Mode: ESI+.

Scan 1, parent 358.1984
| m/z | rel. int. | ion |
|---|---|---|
| 86.0956 | 100 | C5H12N+ |
| 313.1869 | 51 |  |
| 129.1012 | 37 | C6H13N2O+ |
| 110.0700 | 33 | C5H8N3+ |
| 116.0693 | 27 | C5H10NO2+ |
| 197.1305 | 23 | C15H17+ |
| 84.0795 | 22 | C5H10N+ |
| 229.1537 | 19 | C11H21N2O3+ |
| 140.0684 | 18 | C7H10NO2+ |
| 215.1387 | 18 | C10H19N2O3+ |
| 70.0646 | 16 | C4H8N+ |
| 120.0806 | 15 |  |
| 295.1719 | 14 |  |
| 181.0960 | 14 | C9H13N2O2+ |
Which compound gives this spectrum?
Ion C16H28N3O6+, likely [M+H]+ of C16H27N3O6; structure open. It comes off at 1.3 min.

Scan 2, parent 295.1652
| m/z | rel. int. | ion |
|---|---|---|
| 136.0747 | 100 | C8H10NO+ |
| 119.0485 | 25 | C8H7O+ |
| 120.0801 | 16 |  |
| 91.0532 | 13 | C7H7+ |
| 137.0785 | 10 |  |
| 86.0955 | 8 | C5H12N+ |
| 84.0806 | 5 | C5H10N+ |
| 191.1187 | 5 |  |
What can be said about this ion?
Tentative: H-Tyr-Leu-OH (C15H22N2O4, [M+H]+), CC(C)CC(NC(=O)C(N)Cc1ccc(O)cc1)C(=O)O, or a close isomer. Ambiguous: H-Tyr-Ile-OH (CCC(C)C(NC(=O)C(N)Cc1ccc(O)cc1)C(=O)O) fits too. It comes off at 1.4 min.

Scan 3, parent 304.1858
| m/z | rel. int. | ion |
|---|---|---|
| 86.0963 | 100 | C5H12N+ |
| 157.1336 | 30 | C8H17N2O+ |
| 187.1434 | 28 | C9H19N2O2+ |
| 159.1116 | 25 | C7H15N2O2+ |
| 127.0488 | 23 | C5H7N2O2+ |
| 84.0800 | 19 | C5H10N+ |
| 102.0907 | 16 | C5H12NO+ |
| 132.0999 | 15 | C6H14NO2+ |
| 143.1184 | 14 |  |
| 110.0694 | 14 | C5H8N3+ |
| 183.1130 | 14 |  |
| 123.1142 | 13 |  |
| 142.1213 | 13 | C8H16NO+ |
| 116.0693 | 12 | C5H10NO2+ |
Identity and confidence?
Ion C13H26N3O5+, likely [M+H]+ of C13H25N3O5; structure open. It comes off at 0.6 min.

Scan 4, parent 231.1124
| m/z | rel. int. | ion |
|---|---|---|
| 158.0955 | 100 | C11H12N+ loss of C2H3NO2 |
| 143.0714 | 48 | C10H9N+• |
| 168.0799 | 37 | C12H10N+ loss of CH5NO2 |
| 144.0793 | 27 | C10H10N+ loss of C3H5NO2 |
| 130.0647 | 18 | C9H8N+ |
| 156.0786 | 17 | C11H10N+ loss of C2H5NO2 |
| 86.0957 | 16 |  |
| 157.0864 | 16 | C11H11N+• |
| 146.0579 | 14 | C9H8NO+ loss of C4H7NO |
| 118.0626 | 13 |  |
| 154.0640 | 12 | C11H8N+ loss of C2H7NO2 |
| 159.1001 | 10 |  |
| 84.0792 | 9 |  |
| 169.0867 | 9 |  |
Which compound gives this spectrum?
Level 3: C13H14N2O2 | [M+H]+ | Tetrahydroharman-3-carboxylic acid or isomer | CC1NC(C(=O)O)Cc2c1[nH]c1ccccc21. It comes off at 1.6 min.

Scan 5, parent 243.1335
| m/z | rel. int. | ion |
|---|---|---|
| 120.0795 | 100 |  |
| 166.0858 | 17 | C9H12NO2+ loss of C2H7NO2 |
| 103.0531 | 12 | C8H7+ |
| 121.0830 | 9 |  |
| 84.0435 | 5 | C4H6NO+ |
| 127.0495 | 4 | C5H7N2O2+ |
| 84.0800 | 4 | C5H10N+ |
Best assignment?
Composition C11H19N2O4+; not identified further. It comes off at 0.5 min.

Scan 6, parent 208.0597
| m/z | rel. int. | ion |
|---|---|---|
| 162.0538 | 100 | C9H8NO2+ loss of CH2O2 |
| 144.0441 | 32 | C9H6NO+ loss of CH2O2 + H2O |
| 116.0486 | 16 | C8H6N+ loss of C2H4O4 |
| 134.0590 | 15 | C8H8NO+ loss of C2H2O3 |
| 148.0387 | 9 | C8H6NO2+ loss of C2H4O2 |
| 163.0578 | 9 |  |
What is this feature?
Ion C10H10NO4+, likely [M+H]+ of C10H9NO4; structure open. It comes off at 1.9 min.
Structure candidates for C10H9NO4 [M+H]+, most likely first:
- 14% 2-(7-hydroxy-2-oxo-1,3-dihydroindol-3-yl)acetic acid, O=C(O)CC1C(=O)Nc2c(O)cccc21
- 5% 2-(6-hydroxy-2-oxo-1,3-dihydroindol-3-yl)acetic acid, O=C(O)CC1C(=O)Nc2cc(O)ccc21
- 3% 2-(5-hydroxy-2-oxo-1,3-dihydroindol-3-yl)acetic acid, O=C(O)CC1C(=O)Nc2ccc(O)cc21 (in silico)
- 78% other

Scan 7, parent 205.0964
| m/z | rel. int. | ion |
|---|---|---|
| 118.0640 | 100 | C8H8N+ (*c1c[nH]c2ccccc12) |
| 146.0591 | 84 | C9H8NO+ loss of C2H5NO |
| 143.0715 | 48 | C10H9N+• |
| 144.0796 | 44 | C10H10N+ loss of CH3NO2 |
| 132.0796 | 33 | C9H10N+ (*Cc1c[nH]c2ccccc12) |
| 142.0639 | 25 | C10H8N+ loss of CH5NO2 |
| 115.0531 | 20 | C9H7+ loss of C2H6N2O2 |
| 170.0588 | 19 | C11H8NO+ loss of H2O + NH3 |
| 130.0639 | 18 | C9H8N+ indolylmethyl (quinolinium) |
| 159.0912 | 14 | C10H11N2+ tryptophan immonium |
| 188.0694 | 14 | C11H10NO2+ loss of NH3 |
| 117.0570 | 14 | C8H7N+• |
| 91.0534 | 10 | C7H7+ |
| 119.0667 | 6 |  |
Annotation?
Tryptophan, C11H12N2O2, [M+H]+, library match (level 2). SMILES NC(Cc1c[nH]c2ccccc12)C(=O)O. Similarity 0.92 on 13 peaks. It comes off at 0.7 min.

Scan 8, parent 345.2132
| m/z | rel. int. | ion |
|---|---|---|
| 86.0955 | 100 | C5H12N+ |
| 141.1010 | 76 | C7H13N2O+ |
| 200.1388 | 75 | C9H18N3O2+ |
| 155.1170 | 57 | C8H15N2O+ |
| 186.1228 | 43 | C8H16N3O2+ |
| 201.1226 | 43 | C9H17N2O3+ |
| 114.0902 | 38 | C6H12NO+ |
| 183.1129 | 36 |  |
| 116.0695 | 35 | C5H10NO2+ |
| 70.0653 | 30 | C4H8N+ |
| 129.1008 | 24 | C6H13N2O+ |
| 84.0797 | 23 | C5H10N+ |
| 156.0999 | 22 | C8H14NO2+ |
| 127.0857 | 21 | C6H11N2O+ |
Which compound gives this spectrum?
Ion C15H29N4O5+, likely [M+H]+ of C15H28N4O5; structure open. It comes off at 2.0 min.
Structure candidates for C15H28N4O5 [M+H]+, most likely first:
- 7% Asn-Leu-Val, CC(C)CC(NC(=O)C(N)CC(N)=O)C(=O)NC(C(=O)O)C(C)C
- 6% Asn-Ile-Val, CCC(C)C(NC(=O)C(N)CC(N)=O)C(=O)NC(C(=O)O)C(C)C
- 87% other

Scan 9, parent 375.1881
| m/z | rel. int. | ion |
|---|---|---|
| 86.0957 | 100 | C5H12N+ |
| 181.0595 | 94 | C8H9N2O3+ |
| 132.1015 | 63 | C6H14NO2+ |
| 199.0716 | 62 | C11H9N3O+• |
| 84.0437 | 60 | C4H6NO+ |
| 102.0538 | 53 | C4H8NO2+ |
| 216.0971 | 52 | C8H14N3O4+ |
| 157.0603 | 45 | C6H9N2O3+ |
| 197.1261 | 38 | C10H17N2O2+ |
| 171.0752 | 35 | C7H11N2O3+ |
| 120.0791 | 32 |  |
| 198.0871 | 29 |  |
| 143.1147 | 29 |  |
| 226.0801 | 28 | C9H12N3O4+ |
Identity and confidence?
Ion C15H27N4O7+, likely [M+H]+ of C15H26N4O7; structure open. It comes off at 0.8 min.
Structure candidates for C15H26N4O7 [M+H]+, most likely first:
- 9% Asn-Glu-Ile, CCC(C)C(NC(=O)C(CCC(=O)O)NC(=O)C(N)CC(N)=O)C(=O)O
- 6% Asn-Glu-Leu, CC(C)CC(NC(=O)C(CCC(=O)O)NC(=O)C(N)CC(N)=O)C(=O)O
- 85% other

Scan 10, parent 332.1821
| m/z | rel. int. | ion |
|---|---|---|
| 86.0959 | 100 | C5H12N+ |
| 102.0538 | 81 | C4H8NO2+ |
| 130.0860 | 61 | C6H12NO2+ |
| 173.0907 | 60 | C7H13N2O3+ |
| 187.1074 | 53 | C8H15N2O3+ |
| 132.1003 | 51 | C6H14NO2+ |
| 84.0436 | 35 | C4H6NO+ |
| 149.0595 | 31 | C9H9O2+ |
| 155.0808 | 28 | C7H11N2O2+ |
| 142.0844 | 26 | C7H12NO2+ |
| 197.1283 | 25 | C10H17N2O2+ |
| 84.0806 | 24 | C5H10N+ |
| 175.1068 | 20 | C7H15N2O3+ |
| 243.1348 | 18 | C14H17N3O+• |
Annotation?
Ion C14H26N3O6+, likely [M+H]+ of C14H25N3O6; structure open. It comes off at 1.1 min.
Structure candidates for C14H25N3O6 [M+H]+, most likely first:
- 8% Glu-Ala-Ile, CCC(C)C(NC(=O)C(C)NC(=O)C(N)CCC(=O)O)C(=O)O
- 3% Glu-Ala-Leu, CC(C)CC(NC(=O)C(C)NC(=O)C(N)CCC(=O)O)C(=O)O
- 89% other

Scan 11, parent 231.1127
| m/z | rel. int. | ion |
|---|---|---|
| 158.0951 | 100 | C11H12N+ loss of C2H3NO2 |
| 143.0721 | 53 | C10H9N+• |
| 144.0790 | 27 | C10H10N+ loss of C3H5NO2 |
| 168.0803 | 25 | C12H10N+ loss of CH5NO2 |
| 156.0802 | 19 | C11H10N+ loss of C2H5NO2 |
| 130.0645 | 14 | C9H8N+ |
| 159.0997 | 14 |  |
| 157.0884 | 13 | C11H11N+• |
| 154.0644 | 13 | C11H8N+ loss of C2H7NO2 |
| 146.0596 | 11 | C9H8NO+ loss of C4H7NO |
| 167.0717 | 6 |  |
| 169.0872 | 6 |  |
| 118.0640 | 6 | C8H8N+ |
| 131.0678 | 5 |  |
Annotation?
Formula C13H14N2O2, ion [M+H]+. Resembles Tetrahydroharman-3-carboxylic acid (CC1NC(C(=O)O)Cc2c1[nH]c1ccccc21) but not peak for peak; possibly an isomer. It comes off at 1.6 min.

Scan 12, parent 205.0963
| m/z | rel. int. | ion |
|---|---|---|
| 118.0640 | 100 | C8H8N+ (*c1c[nH]c2ccccc12) |
| 146.0589 | 84 | C9H8NO+ loss of C2H5NO |
| 143.0716 | 50 | C10H9N+• |
| 144.0793 | 46 | C10H10N+ loss of CH3NO2 |
| 132.0797 | 30 | C9H10N+ (*Cc1c[nH]c2ccccc12) |
| 142.0637 | 23 | C10H8N+ loss of CH5NO2 |
| 115.0531 | 21 | C9H7+ loss of C2H6N2O2 |
| 130.0640 | 20 | C9H8N+ indolylmethyl (quinolinium) |
| 117.0572 | 16 | C8H7N+• |
| 170.0592 | 16 | C11H8NO+ loss of H2O + NH3 |
| 159.0909 | 13 | C10H11N2+ tryptophan immonium |
| 188.0697 | 11 | C11H10NO2+ loss of NH3 |
| 91.0534 | 9 | C7H7+ |
| 119.0672 | 7 |  |
What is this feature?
Neutral formula C11H12N2O2 ([M+H]+); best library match Tryptophan, SMILES C(N)(Cc1c[nH]c2ccccc12)C(=O)O. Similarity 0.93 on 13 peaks. It comes off at 0.8 min.

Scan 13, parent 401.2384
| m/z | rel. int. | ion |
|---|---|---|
| 187.1064 | 100 | C8H15N2O3+ |
| 136.0742 | 51 | C8H10NO+ |
| 110.0704 | 35 | C5H8N3+ |
| 86.0962 | 31 | C5H12N+ |
| 187.1426 | 30 | C9H19N2O2+ |
| 217.1179 | 27 | C9H17N2O4+ |
| 157.1332 | 18 | C8H17N2O+ |
| 129.1021 | 17 | C6H13N2O+ |
| 399.2135 | 17 |  |
| 70.0643 | 16 | C4H8N+ |
| 229.1525 | 16 | C11H21N2O3+ |
| 72.0808 | 15 | C4H10N+ |
| 173.0902 | 15 | C7H13N2O3+ |
| 143.1172 | 13 | C7H15N2O+ |
Identity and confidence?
Ion C18H33N4O6+, likely [M+H]+ of C18H32N4O6; structure open. It comes off at 1.7 min.

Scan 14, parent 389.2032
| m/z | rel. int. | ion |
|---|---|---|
| 84.0439 | 100 | C4H6NO+ |
| 132.1009 | 83 | C6H14NO2+ |
| 212.1025 | 83 |  |
| 86.0958 | 70 | C5H12N+ |
| 167.0809 | 69 | C8H11N2O2+ |
| 102.0541 | 64 | C4H8NO2+ |
| 197.1286 | 61 |  |
| 188.0706 | 59 | C11H10NO2+ |
| 129.0654 | 57 | C5H9N2O2+ |
| 129.1023 | 57 | C6H13N2O+ |
| 243.1324 | 46 | C11H19N2O4+ |
| 195.0748 | 44 | C9H11N2O3+ |
| 387.2694 | 40 |  |
| 231.0982 | 34 | C14H15O3+ |
Which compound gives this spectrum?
Ion C16H29N4O7+, likely [M+H]+ of C16H28N4O7; structure open. It comes off at 0.9 min.
Structure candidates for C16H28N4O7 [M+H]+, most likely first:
- 6% Gln-Glu-Ile, CCC(C)C(NC(=O)C(CCC(=O)O)NC(=O)C(N)CCC(N)=O)C(=O)O
- 4% Glu-Gln-Ile, CCC(C)C(NC(=O)C(CCC(N)=O)NC(=O)C(N)CCC(=O)O)C(=O)O
- 90% other

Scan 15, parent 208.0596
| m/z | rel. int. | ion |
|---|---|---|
| 162.0541 | 100 | C9H8NO2+ loss of CH2O2 |
| 144.0433 | 38 | C9H6NO+ loss of CH2O2 + H2O |
| 116.0486 | 18 | C8H6N+ loss of C2H4O4 |
| 134.0588 | 18 | C8H8NO+ loss of C2H2O3 |
| 148.0379 | 9 | C8H6NO2+ loss of C2H4O2 |
| 163.0571 | 8 |  |
| 92.0483 | 4 | C6H6N+ |
Annotation?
Ion C10H10NO4+, likely [M+H]+ of C10H9NO4; structure open. Class: Indoles and derivatives. It comes off at 1.3 min.
Structure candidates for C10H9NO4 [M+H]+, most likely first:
- 14% 2-(7-hydroxy-2-oxo-1,3-dihydroindol-3-yl)acetic acid, O=C(O)CC1C(=O)Nc2c(O)cccc21
- 5% 2-(6-hydroxy-2-oxo-1,3-dihydroindol-3-yl)acetic acid, O=C(O)CC1C(=O)Nc2cc(O)ccc21
- 3% 2-(5-hydroxy-2-oxo-1,3-dihydroindol-3-yl)acetic acid, O=C(O)CC1C(=O)Nc2ccc(O)cc21 (in silico)
- 78% other

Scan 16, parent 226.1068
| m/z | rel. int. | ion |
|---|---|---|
| 126.0537 | 100 | C6H8NO2+ |
| 226.1065 | 56 | precursor |
| 121.0273 | 33 | C7H5O2+ |
| 165.0543 | 32 | C9H9O3+ loss of C2H7NO |
| 127.0377 | 28 | C6H7O3+ loss of C5H9NO |
| 120.0789 | 22 |  |
| 84.0802 | 14 | C5H10N+ |
| 116.0696 | 13 | C5H10NO2+ |
| 70.0651 | 11 | C4H8N+ |
| 208.0972 | 11 |  |
| 86.0950 | 11 | C5H12N+ |
| 110.0698 | 10 |  |
| 82.0649 | 8 | C5H8N+ |
| 136.0745 | 7 | C8H10NO+ loss of C3H6O3 |
Identity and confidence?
Ion C11H16NO4+, likely [M+H]+ of C11H15NO4; structure open. It comes off at 0.6 min.

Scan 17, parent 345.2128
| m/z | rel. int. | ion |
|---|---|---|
| 86.0959 | 100 | C5H12N+ |
| 155.1170 | 64 | C8H15N2O+ |
| 141.1015 | 52 | C7H13N2O+ |
| 200.1388 | 51 | C9H18N3O2+ |
| 201.1223 | 34 | C9H17N2O3+ |
| 114.0908 | 28 | C6H12NO+ |
| 116.0696 | 26 | C5H10NO2+ |
| 183.1112 | 25 | C9H15N2O2+ |
| 127.0849 | 23 | C6H11N2O+ |
| 215.1374 | 19 | C10H19N2O3+ |
| 199.1809 | 17 |  |
| 159.0902 | 15 | C10H11N2+ |
| 70.0649 | 15 | C4H8N+ |
| 186.1236 | 14 |  |
What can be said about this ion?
Ion C15H29N4O5+, likely [M+H]+ of C15H28N4O5; structure open. It comes off at 1.9 min.
Structure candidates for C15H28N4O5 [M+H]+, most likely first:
- 7% Asn-Leu-Val, CC(C)CC(NC(=O)C(N)CC(N)=O)C(=O)NC(C(=O)O)C(C)C
- 6% Asn-Ile-Val, CCC(C)C(NC(=O)C(N)CC(N)=O)C(=O)NC(C(=O)O)C(C)C
- 87% other

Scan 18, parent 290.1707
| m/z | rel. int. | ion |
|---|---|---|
| 86.0956 | 100 | C5H12N+ |
| 144.1004 | 58 | C7H14NO2+ |
| 173.1273 | 54 | C8H17N2O2+ |
| 143.1166 | 46 | C7H15N2O+ |
| 126.0908 | 34 | C7H12NO+ |
| 120.0786 | 27 |  |
| 98.0951 | 27 | C6H12N+ |
| 72.0801 | 24 | C4H10N+ |
| 110.0702 | 22 | C5H8N3+ |
| 129.1012 | 19 | C6H13N2O+ |
| 128.1053 | 17 | C7H14NO+ |
| 84.0806 | 16 | C5H10N+ |
| 132.1011 | 13 | C6H14NO2+ |
| 189.1224 | 13 | C8H17N2O3+ |
Which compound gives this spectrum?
Ion C12H24N3O5+, likely [M+H]+ of C12H23N3O5; structure open. It comes off at 0.5 min.

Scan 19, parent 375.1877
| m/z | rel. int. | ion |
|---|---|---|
| 86.0956 | 100 | C5H12N+ |
| 102.0534 | 79 | C4H8NO2+ |
| 181.0599 | 74 | C8H9N2O3+ |
| 132.1012 | 66 | C6H14NO2+ |
| 84.0444 | 62 | C4H6NO+ |
| 199.0717 | 61 | C11H9N3O+• |
| 216.0981 | 44 |  |
| 201.1233 | 43 | C9H17N2O3+ |
| 217.0821 | 40 |  |
| 129.1006 | 36 | C6H13N2O+ |
| 243.1346 | 35 | C14H17N3O+• |
| 120.0800 | 34 |  |
| 84.0809 | 34 | C5H10N+ |
| 139.0499 | 32 | C6H7N2O2+ |
What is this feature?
Ion C15H27N4O7+, likely [M+H]+ of C15H26N4O7; structure open. It comes off at 0.9 min.
Structure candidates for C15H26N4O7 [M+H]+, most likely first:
- 8% Glu-Asn-Leu, CC(C)CC(NC(=O)C(CC(N)=O)NC(=O)C(N)CCC(=O)O)C(=O)O
- 7% Asn-Glu-Ile, CCC(C)C(NC(=O)C(CCC(=O)O)NC(=O)C(N)CC(N)=O)C(=O)O
- 85% other

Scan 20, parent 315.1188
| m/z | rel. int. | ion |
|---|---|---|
| 265.0811 | 100 | C12H13N2O5+ loss of CH6O2 |
| 219.0757 | 55 | C11H11N2O3+ loss of C2H8O4 |
| 191.0822 | 34 |  |
| 86.0958 | 32 | C5H12N+ |
| 173.0714 | 30 |  |
| 110.0704 | 30 |  |
| 211.0708 | 29 | C9H11N2O4+ |
| 116.0694 | 28 | C5H10NO2+ |
| 239.1020 | 28 | C11H15N2O4+ loss of C2H4O3 |
| 181.0586 | 25 | C8H9N2O3+ |
| 175.0845 | 24 | C10H11N2O+ |
| 70.0652 | 22 | C4H8N+ |
| 207.0755 | 21 | C10H11N2O3+ |
| 165.0653 | 21 | C8H9N2O2+ |
What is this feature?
Ion C13H19N2O7+, likely [M+H]+ of C13H18N2O7; structure open. It comes off at 1.2 min.

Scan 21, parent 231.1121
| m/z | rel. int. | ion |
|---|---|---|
| 158.0956 | 100 | C11H12N+ loss of C2H3NO2 |
| 143.0717 | 42 | C10H9N+• |
| 168.0799 | 36 | C12H10N+ loss of CH5NO2 |
| 130.0634 | 20 | C9H8N+ indolylmethyl (quinolinium) |
| 144.0791 | 20 | C10H10N+ loss of C3H5NO2 |
| 157.0881 | 14 | C11H11N+• |
| 156.0797 | 12 | C11H10N+ loss of C2H5NO2 |
| 146.0593 | 9 | C9H8NO+ loss of C4H7NO |
| 154.0636 | 9 | C11H8N+ loss of C2H7NO2 |
| 159.0974 | 8 |  |
| 169.0837 | 7 |  |
| 86.0956 | 6 |  |
| 118.0636 | 5 | C8H8N+ |
| 167.0724 | 5 |  |
Annotation?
[M+H]+ of Tetrahydroharman-3-carboxylic acid (C13H14N2O2); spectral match. CC1NC(C(=O)O)Cc2c1[nH]c1ccccc21. It comes off at 1.9 min.

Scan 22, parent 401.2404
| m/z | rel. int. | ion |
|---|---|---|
| 187.1071 | 100 | C8H15N2O3+ |
| 187.1433 | 48 | C9H19N2O2+ |
| 136.0742 | 27 | C8H10NO+ |
| 110.0697 | 23 | C5H8N3+ |
| 143.1177 | 22 | C7H15N2O+ |
| 86.0948 | 21 | C5H12N+ |
| 217.1188 | 20 | C12H15N3O+• |
| 70.0657 | 17 | C4H8N+ |
| 129.1004 | 16 | C6H13N2O+ |
| 173.0904 | 15 | C7H13N2O3+ |
| 157.1322 | 15 | C8H17N2O+ |
| 84.0801 | 14 | C5H10N+ |
| 120.0781 | 14 |  |
| 162.0517 | 13 |  |
Best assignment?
Ion C18H33N4O6+, likely [M+H]+ of C18H32N4O6; structure open. It comes off at 1.6 min.

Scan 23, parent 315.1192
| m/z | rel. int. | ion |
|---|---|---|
| 265.0805 | 100 | C12H13N2O5+ loss of CH6O2 |
| 110.0697 | 54 |  |
| 211.0699 | 54 | C9H11N2O4+ |
| 86.0961 | 52 | C5H12N+ |
| 116.0698 | 48 | C5H10NO2+ |
| 70.0650 | 42 | C4H8N+ |
| 219.0750 | 37 | C11H11N2O3+ loss of C2H8O4 |
| 239.1014 | 36 | C11H15N2O4+ loss of C2H4O3 |
| 191.0804 | 32 | C10H11N2O2+ |
| 149.0661 | 31 |  |
| 161.0706 | 31 | C9H9N2O+ |
| 173.1297 | 28 |  |
| 221.0923 | 27 |  |
| 193.0971 | 26 | C10H13N2O2+ |
Annotation?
Ion C13H19N2O7+, likely [M+H]+ of C13H18N2O7; structure open. It comes off at 1.3 min.

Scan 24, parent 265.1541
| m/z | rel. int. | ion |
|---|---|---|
| 120.0797 | 100 |  |
| 122.0693 | 17 |  |
| 134.0948 | 11 | C9H12N+ |
| 144.0456 | 10 |  |
| 103.0539 | 10 | C8H7+ |
| 72.0812 | 7 | C4H10N+ |
| 121.0820 | 7 |  |
| 104.0519 | 6 |  |
| 86.0955 | 4 | C5H12N+ |
Identity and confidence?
Ion C14H21N2O3+, likely [M+H]+ of C14H20N2O3; structure open. It comes off at 1.9 min.
Structure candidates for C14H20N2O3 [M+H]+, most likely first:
- 18% Phenylalanylvaline, CC(C)C(NC(=O)C(N)Cc1ccccc1)C(=O)O
- 4% Valylphenylalanine, CC(C)C(N)C(=O)NC(Cc1ccccc1)C(=O)O
- 78% other

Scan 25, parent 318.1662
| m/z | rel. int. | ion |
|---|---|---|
| 86.0959 | 100 | C5H12N+ |
| 173.1273 | 47 | C8H17N2O2+ |
| 143.1167 | 38 | C7H15N2O+ |
| 102.0539 | 21 | C4H8NO2+ |
| 120.0797 | 20 |  |
| 84.0439 | 19 | C4H6NO+ |
| 72.0808 | 18 | C4H10N+ |
| 116.0688 | 16 | C5H10NO2+ |
| 201.1221 | 15 | C9H17N2O3+ |
| 84.0799 | 14 | C5H10N+ |
| 183.1114 | 11 | C9H15N2O2+ |
| 155.1170 | 11 | C8H15N2O+ |
| 129.1011 | 11 | C6H13N2O+ |
| 130.0845 | 10 | C6H12NO2+ |
What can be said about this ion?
Ion C13H24N3O6+, likely [M+H]+ of C13H23N3O6; structure open. It comes off at 0.5 min.

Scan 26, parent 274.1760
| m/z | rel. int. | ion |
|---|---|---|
| 129.1011 | 100 | C6H13N2O+ |
| 86.0960 | 83 | C5H12N+ |
| 116.0690 | 61 | C5H10NO2+ |
| 120.0793 | 45 |  |
| 72.0804 | 37 | C4H10N+ |
| 84.0797 | 34 | C5H10N+ |
| 157.1338 | 24 |  |
| 132.1009 | 20 | C6H14NO2+ |
| 110.0687 | 19 |  |
| 136.0742 | 17 | C8H10NO+ |
| 159.0903 | 17 | C10H11N2+ |
| 143.1163 | 16 | C7H15N2O+ |
| 130.0854 | 15 | C6H12NO2+ |
| 70.0647 | 14 | C4H8N+ |
Best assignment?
Ion C12H24N3O4+, likely [M+H]+ of C12H23N3O4; structure open. It comes off at 0.7 min.

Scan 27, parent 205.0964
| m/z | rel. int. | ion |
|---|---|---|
| 118.0640 | 100 | C8H8N+ (*c1c[nH]c2ccccc12) |
| 146.0591 | 85 | C9H8NO+ loss of C2H5NO |
| 143.0714 | 50 | C10H9N+• |
| 144.0794 | 45 | C10H10N+ loss of CH3NO2 |
| 132.0792 | 29 | C9H10N+ (*Cc1c[nH]c2ccccc12) |
| 142.0637 | 25 | C10H8N+ loss of CH5NO2 |
| 115.0533 | 22 | C9H7+ loss of C2H6N2O2 |
| 130.0640 | 20 | C9H8N+ indolylmethyl (quinolinium) |
| 159.0907 | 17 | C10H11N2+ tryptophan immonium |
| 170.0598 | 16 | C11H8NO+ loss of H2O + NH3 |
| 117.0567 | 15 | C8H7N+• |
| 188.0700 | 12 | C11H10NO2+ loss of NH3 |
| 91.0532 | 8 | C7H7+ |
| 119.0674 | 8 |  |
What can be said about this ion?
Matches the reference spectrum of Tryptophan. Formula C11H12N2O2, ion [M+H]+, structure NC(Cc1c[nH]c2ccccc12)C(=O)O. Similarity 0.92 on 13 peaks. It comes off at 0.7 min.

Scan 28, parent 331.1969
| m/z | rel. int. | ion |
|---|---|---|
| 86.0957 | 100 | C5H12N+ |
| 141.1006 | 44 | C7H13N2O+ |
| 127.0862 | 40 | C6H11N2O+ |
| 72.0803 | 37 | C4H10N+ |
| 186.1217 | 34 | C8H16N3O2+ |
| 155.0810 | 32 | C7H11N2O2+ |
| 84.0430 | 31 | C4H6NO+ |
| 185.1642 | 27 | C10H21N2O+ |
| 169.0975 | 26 |  |
| 102.0544 | 26 | C4H8NO2+ |
| 187.1074 | 25 | C8H15N2O3+ |
| 84.0804 | 25 | C5H10N+ |
| 132.1011 | 21 | C6H14NO2+ |
| 116.0696 | 21 | C5H10NO2+ |
Best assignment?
Ion C14H27N4O5+, likely [M+H]+ of C14H26N4O5; structure open. It comes off at 0.8 min.

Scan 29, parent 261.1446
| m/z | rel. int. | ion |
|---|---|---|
| 84.0436 | 100 | C4H6NO+ |
| 86.0958 | 91 | C5H12N+ |
| 197.1275 | 32 | C10H17N2O2+ loss of CH2O2 + H2O |
| 132.1001 | 29 | C6H14NO2+ |
| 122.0690 | 26 |  |
| 129.0651 | 21 | C5H9N2O2+ |
| 84.0801 | 19 | C5H10N+ |
| 242.1485 | 17 |  |
| 102.0542 | 17 | C4H8NO2+ |
| 120.0793 | 16 |  |
| 83.0592 | 14 | C4H7N2+ |
| 196.1422 | 11 |  |
| 144.0464 | 10 |  |
| 129.1018 | 8 | C6H13N2O+ |
Best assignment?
Ion C11H21N2O5+, likely [M+H]+ of C11H20N2O5; structure open. Class: Carboxylic acids and derivatives. It comes off at 0.5 min.
Structure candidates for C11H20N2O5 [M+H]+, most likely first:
- 50% Glu-Leu, CC(C)CC(NC(=O)C(N)CCC(=O)O)C(=O)O
- 4% glutamylisoleucine, CCC(C)C(NC(=O)C(N)CCC(=O)O)C(=O)O
- 46% other

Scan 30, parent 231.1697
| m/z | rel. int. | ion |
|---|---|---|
| 86.0958 | 100 | C5H12N+ |
| 72.0810 | 30 | C4H10N+ |
| 116.0694 | 29 | C5H10NO2+ |
| 70.0649 | 14 | C4H8N+ |
| 69.0699 | 7 | C5H9+ |
| 84.0806 | 5 | C5H10N+ |
| 87.0988 | 5 |  |
| 215.0927 | 5 |  |
What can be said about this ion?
Composition C11H23N2O3+; not identified further. Class: Carboxylic acids and derivatives. It comes off at 0.8 min.

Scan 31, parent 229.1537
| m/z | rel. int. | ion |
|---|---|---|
| 116.0693 | 100 | C5H10NO2+ |
| 86.0955 | 70 | C5H12N+ |
| 70.0644 | 52 | C4H8N+ |
| 72.0793 | 36 | C4H10N+ |
| 210.0747 | 27 |  |
| 144.0789 | 24 | C10H10N+ loss of CH11NO3 |
| 84.0800 | 23 | C5H10N+ |
| 212.0372 | 18 |  |
| 113.1052 | 15 |  |
| 188.0709 | 15 |  |
| 158.0259 | 14 |  |
| 141.0998 | 14 |  |
| 110.0713 | 12 |  |
| 91.0548 | 9 |  |
Identity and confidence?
Tentative composition C11H21N2O3+. It comes off at 1.4 min.

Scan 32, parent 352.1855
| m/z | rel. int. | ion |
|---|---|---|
| 120.0802 | 100 |  |
| 136.0751 | 44 | C8H10NO+ |
| 129.1024 | 20 | C6H13N2O+ |
| 166.0832 | 19 |  |
| 110.0692 | 18 |  |
| 309.1815 | 16 |  |
| 84.0812 | 16 | C5H10N+ |
| 72.0796 | 10 | C4H10N+ |
| 116.0689 | 9 | C5H10NO2+ |
| 141.0657 | 9 | C6H9N2O2+ |
| 102.0532 | 9 | C4H8NO2+ |
| 143.1168 | 9 | C7H15N2O+ |
| 121.0835 | 9 |  |
| 86.0962 | 8 | C5H12N+ |
What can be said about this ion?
Ion C17H26N3O5+, likely [M+H]+ of C17H25N3O5; structure open. It comes off at 1.2 min.

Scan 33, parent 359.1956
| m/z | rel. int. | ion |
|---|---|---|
| 359.1921 | 100 | precursor |
| 86.0959 | 62 | C5H12N+ |
| 313.1870 | 61 | C19H25N2O2+ loss of CH2O2 |
| 140.0700 | 27 | C7H10NO2+ |
| 116.0701 | 22 | C5H10NO2+ |
| 267.1796 | 22 |  |
| 314.1878 | 19 |  |
| 199.1797 | 18 |  |
| 295.1778 | 17 | C19H23N2O+ loss of CH2O2 + H2O |
| 110.0699 | 17 |  |
| 84.0440 | 16 | C4H6NO+ |
| 129.1011 | 13 | C6H13N2O+ |
| 136.0739 | 12 | C8H10NO+ |
| 181.0974 | 12 |  |
Identity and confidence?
Level 4: C20H26N2O4 | [M+H]+. It comes off at 1.2 min.

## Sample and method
Organism or sample type: Homo sapiens
Mass spectrometer: maXis
Sample: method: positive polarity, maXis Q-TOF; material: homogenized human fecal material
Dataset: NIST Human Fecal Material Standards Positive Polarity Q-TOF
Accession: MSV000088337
